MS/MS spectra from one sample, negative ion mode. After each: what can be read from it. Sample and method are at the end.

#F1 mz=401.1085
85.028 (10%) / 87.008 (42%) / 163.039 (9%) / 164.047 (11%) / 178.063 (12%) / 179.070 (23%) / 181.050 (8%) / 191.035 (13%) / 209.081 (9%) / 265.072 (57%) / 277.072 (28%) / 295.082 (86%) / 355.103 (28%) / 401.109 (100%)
Ion formula C17H21O11-; adduct and structure open. Energy setting: 27.5.
Peak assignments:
163.039 C9H7O3-
164.047 C9H8O3-•
178.063 C10H10O3-•
181.050 C9H9O4-
191.035 C10H7O4-
209.081 C11H13O4-
265.072 C13H13O6-
277.072 C14H13O6-
295.082 C14H15O7-
355.103 C16H19O9- (CH2O2 lost)
401.109 C17H21O11- (precursor)

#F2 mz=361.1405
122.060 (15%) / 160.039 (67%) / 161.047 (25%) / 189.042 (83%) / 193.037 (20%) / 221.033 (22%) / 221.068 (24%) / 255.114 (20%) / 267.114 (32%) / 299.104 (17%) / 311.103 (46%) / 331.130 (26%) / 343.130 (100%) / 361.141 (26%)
Ion formula C18H21N2O6-; adduct and structure open. Energy setting: 27.5.
Peak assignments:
189.042 C10H7NO3-•
221.033 C10H7NO5-•
255.114 C15H15N2O2-
267.114 C16H15N2O2- (C2H6O4 lost)
299.104 C16H15N2O4- (C2H6O2 lost)
311.103 C17H15N2O4- (CH6O2 lost)
331.130 C17H19N2O5- (CH2O lost)
343.130 C18H19N2O5- (H2O lost)
361.141 C18H21N2O6- (precursor)

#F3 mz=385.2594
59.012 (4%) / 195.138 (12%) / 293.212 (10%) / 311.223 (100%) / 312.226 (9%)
Ion formula C21H37O6-; adduct and structure open. Energy setting: 27.5.
Peak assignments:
195.138 C12H19O2-
293.212 C18H29O3- (C3H8O3 lost)
311.223 C18H31O4- (C3H6O2 lost)

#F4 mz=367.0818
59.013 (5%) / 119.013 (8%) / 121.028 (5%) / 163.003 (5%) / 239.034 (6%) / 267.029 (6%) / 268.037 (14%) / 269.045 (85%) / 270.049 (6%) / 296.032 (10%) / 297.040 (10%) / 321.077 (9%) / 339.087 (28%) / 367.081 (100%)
Ion formula C20H15O7-; adduct and structure open. Energy setting: 27.5.
Peak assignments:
268.037 C15H8O5-•
269.045 C15H9O5- (C5H6O2 lost)
297.040 C16H9O6- (C4H6O lost)
321.077 C19H13O5- (CH2O2 lost)
339.087 C19H15O6- (CO lost)
367.081 C20H15O7- (precursor)

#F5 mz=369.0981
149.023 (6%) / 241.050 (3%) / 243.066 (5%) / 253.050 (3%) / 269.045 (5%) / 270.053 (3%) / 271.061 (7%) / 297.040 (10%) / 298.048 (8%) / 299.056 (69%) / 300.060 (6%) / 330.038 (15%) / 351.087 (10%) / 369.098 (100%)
Ion C20H17O7-, likely [M-H]- of C20H18O7; structure open. Energy setting: 27.5.
Peak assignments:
241.050 C14H9O4-
243.066 C14H11O4-
253.050 C15H9O4-
269.045 C15H9O5-
271.061 C15H11O5- (C5H6O2 lost)
297.040 C16H9O6- (C4H8O lost)
298.048 C16H10O6-•
299.056 C16H11O6- (C4H6O lost)
351.087 C20H15O6- (H2O lost)
369.098 C20H17O7- (precursor)

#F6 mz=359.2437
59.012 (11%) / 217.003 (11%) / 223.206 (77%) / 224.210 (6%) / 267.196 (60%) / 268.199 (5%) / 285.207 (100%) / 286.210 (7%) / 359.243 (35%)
Ion formula C19H35O6-; adduct and structure open. Energy setting: 27.5.
Peak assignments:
223.206 C15H27O-
267.196 C16H27O3- (C3H8O3 lost)
285.207 C16H29O4- (C3H6O2 lost)
359.243 C19H35O6- (precursor)

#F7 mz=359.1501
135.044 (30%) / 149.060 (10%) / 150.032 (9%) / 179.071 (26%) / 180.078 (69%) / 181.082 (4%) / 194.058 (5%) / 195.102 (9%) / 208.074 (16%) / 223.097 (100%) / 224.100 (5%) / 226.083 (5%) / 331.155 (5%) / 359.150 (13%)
Ion formula C20H23O6-; adduct and structure open. Energy setting: 27.5.
Peak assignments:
179.071 C10H11O3-
180.078 C10H12O3-•
195.102 C11H15O3-
208.074 C11H12O4-•
223.097 C12H15O4-
331.155 C19H23O5- (CO lost)
359.150 C20H23O6- (precursor)

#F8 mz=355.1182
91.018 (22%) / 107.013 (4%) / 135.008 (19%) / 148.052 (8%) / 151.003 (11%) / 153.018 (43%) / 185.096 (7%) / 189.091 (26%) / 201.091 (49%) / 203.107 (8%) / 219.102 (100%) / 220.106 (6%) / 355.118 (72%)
Ion formula C20H19O6-; adduct and structure open. Energy setting: 27.5.
Peak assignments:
189.091 C12H13O2-
201.091 C13H13O2-
219.102 C13H15O3-
355.118 C20H19O6- (precursor)

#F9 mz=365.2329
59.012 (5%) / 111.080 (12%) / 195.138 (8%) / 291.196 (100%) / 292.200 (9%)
Ion formula C21H33O5-; adduct and structure open. Energy setting: 27.5.
Peak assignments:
195.138 C12H19O2-
291.196 C18H27O3- (C3H6O2 lost)

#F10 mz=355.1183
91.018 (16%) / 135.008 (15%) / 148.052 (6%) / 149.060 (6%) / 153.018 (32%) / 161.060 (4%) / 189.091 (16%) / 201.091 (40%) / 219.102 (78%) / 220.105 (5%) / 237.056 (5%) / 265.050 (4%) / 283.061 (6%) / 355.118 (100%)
Ion formula C20H19O6-; adduct and structure open. Energy setting: 27.5.
Peak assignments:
189.091 C12H13O2-
201.091 C13H13O2-
219.102 C13H15O3-
237.056 C15H9O3-
265.050 C16H9O4- (C4H10O2 lost)
283.061 C16H11O5- (C4H8O lost)
355.118 C20H19O6- (precursor)

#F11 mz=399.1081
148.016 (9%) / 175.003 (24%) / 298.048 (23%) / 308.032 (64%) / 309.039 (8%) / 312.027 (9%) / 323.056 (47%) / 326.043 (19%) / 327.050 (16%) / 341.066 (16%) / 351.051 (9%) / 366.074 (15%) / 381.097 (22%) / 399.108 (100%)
Ion C21H19O8-, likely [M-H]- of C21H20O8; structure open. Class: Isoflavonoids. Energy setting: 27.5.
Peak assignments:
298.048 C16H10O6-•
323.056 C18H11O6- (C3H8O2 lost)
326.043 C17H10O7-•
327.050 C17H11O7- (C4H8O lost)
341.066 C18H13O7- (C3H6O lost)
351.051 C19H11O7- (C2H8O lost)
366.074 C20H14O7-•
381.097 C21H17O7- (H2O lost)
399.108 C21H19O8- (precursor)

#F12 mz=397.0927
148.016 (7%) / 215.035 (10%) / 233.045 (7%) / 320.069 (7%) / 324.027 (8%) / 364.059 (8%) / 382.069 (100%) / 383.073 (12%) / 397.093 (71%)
Ion formula C21H17O8-; adduct and structure open. Energy setting: 27.5.
Peak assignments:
215.035 C12H7O4-
233.045 C12H9O5-
382.069 C20H14O8-•
397.093 C21H17O8- (precursor)

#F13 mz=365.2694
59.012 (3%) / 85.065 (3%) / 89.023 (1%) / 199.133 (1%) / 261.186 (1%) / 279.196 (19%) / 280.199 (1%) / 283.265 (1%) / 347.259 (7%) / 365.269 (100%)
Ion formula C22H37O4-; adduct and structure open. Energy setting: 27.5.
Peak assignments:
261.186 C17H25O2-
279.196 C17H27O3- (C5H10O lost)
283.265 C18H35O2- (C4H2O2 lost)
347.259 C22H35O3- (H2O lost)
365.269 C22H37O4- (precursor)

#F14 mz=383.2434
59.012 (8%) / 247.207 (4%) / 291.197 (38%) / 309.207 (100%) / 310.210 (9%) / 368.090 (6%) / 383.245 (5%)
Ion formula C21H35O6-; adduct and structure open. Energy setting: 27.5.
Peak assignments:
247.207 C17H27O-
291.197 C18H27O3- (C3H8O3 lost)
309.207 C18H29O4- (C3H6O2 lost)
383.245 C21H35O6- (precursor)

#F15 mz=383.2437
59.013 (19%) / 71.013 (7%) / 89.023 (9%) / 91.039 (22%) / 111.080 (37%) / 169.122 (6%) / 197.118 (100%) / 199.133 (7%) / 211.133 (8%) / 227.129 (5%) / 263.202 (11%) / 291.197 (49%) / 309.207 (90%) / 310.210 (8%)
Ion formula C21H35O6-; adduct and structure open. Energy setting: 27.5.
Peak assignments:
197.118 C11H17O3-
211.133 C12H19O3-
227.129 C12H19O4-
263.202 C17H27O2-
291.197 C18H27O3- (C3H8O3 lost)
309.207 C18H29O4- (C3H6O2 lost)

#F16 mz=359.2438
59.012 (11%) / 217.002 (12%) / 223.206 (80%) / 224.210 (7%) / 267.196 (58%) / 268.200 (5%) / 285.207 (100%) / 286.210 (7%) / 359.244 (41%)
Ion formula C19H35O6-; adduct and structure open. Energy setting: 27.5.
Peak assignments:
223.206 C15H27O-
267.196 C16H27O3- (C3H8O3 lost)
285.207 C16H29O4- (C3H6O2 lost)
359.244 C19H35O6- (precursor)

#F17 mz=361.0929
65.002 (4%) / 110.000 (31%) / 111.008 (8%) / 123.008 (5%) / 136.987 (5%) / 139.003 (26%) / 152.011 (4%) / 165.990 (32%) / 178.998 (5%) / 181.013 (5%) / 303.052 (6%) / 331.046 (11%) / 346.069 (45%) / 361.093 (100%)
Ion C18H17O8-, likely [M-H]- of C18H18O8; structure open. Energy setting: 27.5.
Peak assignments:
111.008 C5H3O3-
303.052 C15H11O7- (C3H6O lost)
331.046 C16H11O8- (C2H6 lost)
346.069 C17H14O8-•
361.093 C18H17O8- (precursor)
Structure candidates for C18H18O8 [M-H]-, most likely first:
0.16 COc1cc(C2CC(=O)c3c(cc(O)c(OC)c3O)O2)cc(O)c1OC
0.07 COc1c(O)c2c(c(OC)c1OC)OC(c1cc(O)ccc1O)CC2=O
0.06 COc1ccc(C2CC(=O)c3c(OC)c(O)c(OC)c(O)c3O2)cc1O
0.06 COc1ccc(C2Oc3cc(O)c(OC)c(O)c3C(=O)C2OC)cc1O
0.06 COc1cc(OC)cc(C2CC(=O)c3c(O)c(OC)c(O)c(O)c3O2)c1
0.59 not listed

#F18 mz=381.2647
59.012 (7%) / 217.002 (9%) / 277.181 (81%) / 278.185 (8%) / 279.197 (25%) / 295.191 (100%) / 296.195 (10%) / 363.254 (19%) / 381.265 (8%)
Ion C22H37O5-, likely [M-H]- of C22H38O5; structure open. Energy setting: 27.5.
Peak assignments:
277.181 C17H25O3-
279.197 C17H27O3-
295.191 C17H27O4- (C5H10O lost)
363.254 C22H35O4- (H2O lost)
381.265 C22H37O5- (precursor)

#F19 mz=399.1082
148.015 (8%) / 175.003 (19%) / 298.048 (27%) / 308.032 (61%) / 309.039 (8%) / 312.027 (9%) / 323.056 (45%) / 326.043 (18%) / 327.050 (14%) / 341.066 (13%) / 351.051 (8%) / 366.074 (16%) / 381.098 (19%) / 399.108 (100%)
Ion C21H19O8-, likely [M-H]- of C21H20O8; structure open. Energy setting: 27.5.
Peak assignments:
298.048 C16H10O6-•
323.056 C18H11O6- (C3H8O2 lost)
326.043 C17H10O7-•
327.050 C17H11O7- (C4H8O lost)
341.066 C18H13O7- (C3H6O lost)
351.051 C19H11O7- (C2H8O lost)
366.074 C20H14O7-•
381.098 C21H17O7- (H2O lost)
399.108 C21H19O8- (precursor)

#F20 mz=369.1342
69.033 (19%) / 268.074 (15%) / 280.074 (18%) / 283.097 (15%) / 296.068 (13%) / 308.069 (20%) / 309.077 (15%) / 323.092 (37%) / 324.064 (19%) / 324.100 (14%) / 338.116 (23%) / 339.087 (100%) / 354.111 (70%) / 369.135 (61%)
Ion C21H21O6-, likely [M-H]- of C21H22O6; structure open. Energy setting: 27.5.
Peak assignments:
268.074 C16H12O4-•
280.074 C17H12O4-•
283.097 C17H15O4- (C4H6O2 lost)
308.069 C18H12O5-•
309.077 C18H13O5- (C3H8O lost)
323.092 C19H15O5- (C2H6O lost)
324.100 C19H16O5-•
338.116 C20H18O5-•
339.087 C19H15O6- (C2H6 lost)
354.111 C20H18O6-•
369.135 C21H21O6- (precursor)

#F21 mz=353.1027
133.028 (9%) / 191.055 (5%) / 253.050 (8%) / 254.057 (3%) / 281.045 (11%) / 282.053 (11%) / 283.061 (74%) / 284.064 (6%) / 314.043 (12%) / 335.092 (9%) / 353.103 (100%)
Ion formula C20H17O6-; adduct and structure open. Energy setting: 27.5.
Peak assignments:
253.050 C15H9O4-
281.045 C16H9O5- (C4H8O lost)
282.053 C16H10O5-•
283.061 C16H11O5- (C4H6O lost)
335.092 C20H15O5- (H2O lost)
353.103 C20H17O6- (precursor)

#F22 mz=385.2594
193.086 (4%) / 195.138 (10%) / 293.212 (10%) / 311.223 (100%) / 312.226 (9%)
Ion formula C21H37O6-; adduct and structure open. Energy setting: 27.5.
Peak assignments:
193.086 C11H13O3-
195.138 C12H19O2-
293.212 C18H29O3- (C3H8O3 lost)
311.223 C18H31O4- (C3H6O2 lost)

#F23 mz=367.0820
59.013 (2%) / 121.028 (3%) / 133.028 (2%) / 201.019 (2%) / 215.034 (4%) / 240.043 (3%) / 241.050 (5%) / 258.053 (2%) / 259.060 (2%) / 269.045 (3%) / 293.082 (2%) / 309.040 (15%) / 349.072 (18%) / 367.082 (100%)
Ion formula C20H15O7-; adduct and structure open. Energy setting: 27.5.
Peak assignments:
215.034 C12H7O4-
240.043 C14H8O4-•
241.050 C14H9O4-
258.053 C14H10O5-•
269.045 C15H9O5- (C5H6O2 lost)
293.082 C18H13O4- (C2H2O3 lost)
309.040 C17H9O6- (C3H6O lost)
349.072 C20H13O6- (H2O lost)
367.082 C20H15O7- (precursor)

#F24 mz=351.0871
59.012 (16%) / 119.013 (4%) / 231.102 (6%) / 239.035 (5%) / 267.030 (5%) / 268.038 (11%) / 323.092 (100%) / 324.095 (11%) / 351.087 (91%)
Ion formula C20H15O6-; adduct and structure open. Energy setting: 27.5.
Peak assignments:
268.038 C15H8O5-•
323.092 C19H15O5- (CO lost)
351.087 C20H15O6- (precursor)

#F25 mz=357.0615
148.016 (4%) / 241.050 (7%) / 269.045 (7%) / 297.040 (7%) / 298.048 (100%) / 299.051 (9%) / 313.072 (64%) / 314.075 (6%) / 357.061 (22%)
Ion C18H13O8-, likely [M-H]- of C18H14O8; structure open. Energy setting: 27.5.
Peak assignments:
241.050 C14H9O4-
269.045 C15H9O5- (C3H4O3 lost)
297.040 C16H9O6- (C2H4O2 lost)
298.048 C16H10O6-•
313.072 C17H13O6- (CO2 lost)
357.061 C18H13O8- (precursor)

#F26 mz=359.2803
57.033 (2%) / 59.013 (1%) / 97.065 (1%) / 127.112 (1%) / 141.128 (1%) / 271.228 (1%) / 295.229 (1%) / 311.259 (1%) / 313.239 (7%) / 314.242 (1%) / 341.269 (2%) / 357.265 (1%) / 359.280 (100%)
Ion C20H39O5-, likely [M-H]- of C20H40O5; structure open. Energy setting: 27.5.
Peak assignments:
141.128 C9H17O-
271.228 C16H31O3- (C4H8O2 lost)
295.229 C18H31O3- (C2H8O2 lost)
311.259 C19H35O3- (CH4O2 lost)
313.239 C18H33O4- (C2H6O lost)
341.269 C20H37O4- (H2O lost)
359.280 C20H39O5- (precursor)
Structure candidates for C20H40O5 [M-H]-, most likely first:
0.10 ethyl 9,10,18-trihydroxyoctadecanoate, CCOC(=O)CCCCCCCC(O)C(O)CCCCCCCCO
0.90 not listed

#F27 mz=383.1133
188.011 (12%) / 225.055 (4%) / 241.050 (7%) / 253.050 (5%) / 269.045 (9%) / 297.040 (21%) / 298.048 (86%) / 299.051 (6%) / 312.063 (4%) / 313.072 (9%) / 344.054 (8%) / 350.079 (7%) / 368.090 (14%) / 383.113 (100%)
Ion C21H19O7-, likely [M-H]- of C21H20O7; structure open. Energy setting: 27.5.
Peak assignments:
225.055 C14H9O3-
241.050 C14H9O4-
253.050 C15H9O4-
269.045 C15H9O5-
297.040 C16H9O6- (C5H10O lost)
298.048 C16H10O6-•
313.072 C17H13O6- (C4H6O lost)
368.090 C20H16O7-•
383.113 C21H19O7- (precursor)

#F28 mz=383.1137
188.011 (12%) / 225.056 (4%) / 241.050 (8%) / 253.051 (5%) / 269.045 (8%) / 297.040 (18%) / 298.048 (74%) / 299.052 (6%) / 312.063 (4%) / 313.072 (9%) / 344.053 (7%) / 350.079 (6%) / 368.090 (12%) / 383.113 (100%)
Ion C21H19O7-, likely [M-H]- of C21H20O7; structure open. Energy setting: 27.5.
Peak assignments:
225.056 C14H9O3-
241.050 C14H9O4-
253.051 C15H9O4-
269.045 C15H9O5-
297.040 C16H9O6- (C5H10O lost)
298.048 C16H10O6-•
313.072 C17H13O6- (C4H6O lost)
368.090 C20H16O7-•
383.113 C21H19O7- (precursor)

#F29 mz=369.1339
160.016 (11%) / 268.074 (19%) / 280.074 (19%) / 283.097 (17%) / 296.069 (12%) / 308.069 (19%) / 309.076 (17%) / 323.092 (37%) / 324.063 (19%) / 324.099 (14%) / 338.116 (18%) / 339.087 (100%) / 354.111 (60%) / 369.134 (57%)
Ion C21H21O6-, likely [M-H]- of C21H22O6; structure open. Energy setting: 27.5.
Peak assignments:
268.074 C16H12O4-•
280.074 C17H12O4-•
283.097 C17H15O4- (C4H6O2 lost)
296.069 C17H12O5-•
308.069 C18H12O5-•
309.076 C18H13O5- (C3H8O lost)
323.092 C19H15O5- (C2H6O lost)
338.116 C20H18O5-•
339.087 C19H15O6- (C2H6 lost)
354.111 C20H18O6-•
369.134 C21H21O6- (precursor)

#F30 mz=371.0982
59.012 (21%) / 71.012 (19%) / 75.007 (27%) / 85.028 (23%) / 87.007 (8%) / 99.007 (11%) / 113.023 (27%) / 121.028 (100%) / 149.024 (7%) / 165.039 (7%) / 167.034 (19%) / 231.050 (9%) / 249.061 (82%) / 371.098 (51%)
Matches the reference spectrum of 6-(3-benzoyloxy-2-hydroxypropoxy)-3,4,5-trihydroxyoxane-2-carboxylic acid. Formula C16H20O10, ion [M-H]-, structure C(=O)(O)C1OC(OCC(O)COC(=O)c2ccccc2)C(O)C(O)C1O. No standard was run, so an isomer is possible. Energy setting: 27.5.
Peak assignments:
231.050 C9H11O7-
249.061 C9H13O8-
371.098 C16H19O10- (precursor)

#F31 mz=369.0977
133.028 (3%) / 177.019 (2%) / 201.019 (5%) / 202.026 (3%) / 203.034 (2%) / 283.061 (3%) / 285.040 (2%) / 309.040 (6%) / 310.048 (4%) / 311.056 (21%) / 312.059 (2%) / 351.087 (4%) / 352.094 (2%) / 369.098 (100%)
Ion C20H17O7-, likely [M-H]- of C20H18O7; structure open. Energy setting: 27.5.
Peak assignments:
177.019 C9H5O4-
202.026 C11H6O4-•
283.061 C16H11O5- (C4H6O2 lost)
285.040 C15H9O6- (C5H8O lost)
309.040 C17H9O6- (C3H8O lost)
310.048 C17H10O6-•
311.056 C17H11O6- (C3H6O lost)
351.087 C20H15O6- (H2O lost)
369.098 C20H17O7- (precursor)

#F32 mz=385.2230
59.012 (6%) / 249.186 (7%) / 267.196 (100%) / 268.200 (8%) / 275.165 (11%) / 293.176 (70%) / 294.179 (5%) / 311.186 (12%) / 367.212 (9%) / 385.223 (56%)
Ion formula C20H33O7-; adduct and structure open. Energy setting: 27.5.
Peak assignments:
249.186 C16H25O2-
267.196 C16H27O3-
275.165 C17H23O3-
293.176 C17H25O4- (C3H8O3 lost)
311.186 C17H27O5- (C3H6O2 lost)
367.212 C20H31O6- (H2O lost)
385.223 C20H33O7- (precursor)

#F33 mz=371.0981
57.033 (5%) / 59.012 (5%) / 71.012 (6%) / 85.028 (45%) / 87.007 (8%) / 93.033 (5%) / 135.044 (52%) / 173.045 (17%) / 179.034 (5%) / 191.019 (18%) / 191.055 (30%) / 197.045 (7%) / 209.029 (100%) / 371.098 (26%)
Ion C16H19O10-, likely [M-H]- of C16H20O10; structure open. Energy setting: 27.5.
Peak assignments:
173.045 C7H9O5-
191.019 C6H7O7-
209.029 C6H9O8-
371.098 C16H19O10- (precursor)

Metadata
Study organism: Wisteria sinensis
Acquired on: Q Exactive
Dataset: Reference metabolome of Wisteria sinensis, several tissues, redundant spectra removed
